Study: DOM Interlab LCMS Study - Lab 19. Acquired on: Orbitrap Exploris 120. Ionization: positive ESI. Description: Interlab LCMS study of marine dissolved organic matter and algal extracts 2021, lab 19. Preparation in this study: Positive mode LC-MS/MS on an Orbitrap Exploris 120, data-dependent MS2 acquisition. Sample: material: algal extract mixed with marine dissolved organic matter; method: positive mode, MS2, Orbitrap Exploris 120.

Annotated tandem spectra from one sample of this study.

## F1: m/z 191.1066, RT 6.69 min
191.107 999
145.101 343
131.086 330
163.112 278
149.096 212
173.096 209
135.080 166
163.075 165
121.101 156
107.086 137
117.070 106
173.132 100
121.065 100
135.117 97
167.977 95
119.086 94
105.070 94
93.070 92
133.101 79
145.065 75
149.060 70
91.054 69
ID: Composition C12H15O2+; not identified further.
Peak formulas, by exact mass: 191.107 precursor; 173.096 C12H13O+ (loss of H2O); 163.112 C11H15O+ (loss of CO); 163.075 C10H11O2+ (loss of C2H4); 149.096 C10H13O+ (loss of C2H2O); 149.060 C9H9O2+ (loss of C3H6); 145.101 C11H13+ (loss of CH2O2); 145.065 C10H9O+ (loss of C2H6O); 135.117 C10H15+ (loss of C2O2); 135.080 C9H11O+ (loss of C3H4O); 133.101 C10H13+ (loss of C2H2O2); 131.086 C10H11+ (loss of C2H4O2); 121.065 C8H9O+ (loss of C4H6O); 119.086 C9H11+ (loss of C3H4O2); 117.070 C9H9+ (loss of C3H6O2); 107.086 C8H11+ (loss of C4H4O2); 105.070 C8H9+ (loss of C4H6O2); 93.070 C7H9+ (loss of C5H6O2); 91.054 C7H7+ (loss of C5H8O2)

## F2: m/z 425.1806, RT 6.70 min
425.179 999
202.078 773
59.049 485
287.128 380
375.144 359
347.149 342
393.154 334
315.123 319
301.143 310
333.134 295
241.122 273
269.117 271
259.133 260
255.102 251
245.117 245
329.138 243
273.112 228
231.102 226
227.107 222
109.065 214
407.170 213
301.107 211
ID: C21H29O9+; most likely C21H28O9 as [M+H]+. No structure assigned.
Peak formulas, by exact mass: 425.179 precursor; 407.170 C21H27O8+ (loss of H2O); 393.154 C20H25O8+ (loss of CH4O); 375.144 C20H23O7+ (loss of CH6O2); 347.149 C19H23O6+ (loss of C2H6O3); 333.134 C18H21O6+ (loss of C3H8O3); 329.138 C19H21O5+ (loss of C2H8O4); 315.123 C18H19O5+ (loss of C3H10O4); 301.143 C18H21O4+ (loss of C3H8O5); 287.128 C17H19O4+ (loss of C4H10O5); 273.112 C16H17O4+ (loss of C5H12O5); 259.133 C16H19O3+ (loss of C5H10O6); 245.117 C15H17O3+ (loss of C6H12O6); 241.122 C16H17O2+ (loss of C5H12O7); 231.102 C14H15O3+ (loss of C7H14O6); 227.107 C15H15O2+ (loss of C6H14O7); 109.065 C7H9O+; 59.049 C3H7O+

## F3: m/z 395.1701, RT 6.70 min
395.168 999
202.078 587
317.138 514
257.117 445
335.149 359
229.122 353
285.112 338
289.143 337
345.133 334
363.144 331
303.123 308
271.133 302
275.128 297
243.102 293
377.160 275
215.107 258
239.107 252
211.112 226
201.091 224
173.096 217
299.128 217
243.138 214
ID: C20H27O8+; most likely C20H26O8 as [M+H]+. No structure assigned.
Peak formulas, by exact mass: 395.168 precursor; 377.160 C20H25O7+ (loss of H2O); 363.144 C19H23O7+ (loss of CH4O); 345.133 C19H21O6+ (loss of CH6O2); 335.149 C18H23O6+ (loss of C2H4O2); 317.138 C18H21O5+ (loss of C2H6O3); 303.123 C17H19O5+ (loss of C3H8O3); 299.128 C18H19O4+ (loss of C2H8O4); 289.143 C17H21O4+ (loss of C3H6O4); 285.112 C17H17O4+ (loss of C3H10O4); 275.128 C16H19O4+ (loss of C4H8O4); 271.133 C17H19O3+ (loss of C3H8O5); 257.117 C16H17O3+ (loss of C4H10O5); 243.138 C16H19O2+ (loss of C4H8O6); 243.102 C15H15O3+ (loss of C5H12O5); 229.122 C15H17O2+ (loss of C5H10O6); 215.107 C14H15O2+ (loss of C6H12O6); 211.112 C15H15O+ (loss of C5H12O7); 201.091 C13H13O2+ (loss of C7H14O6); 173.096 C12H13O+
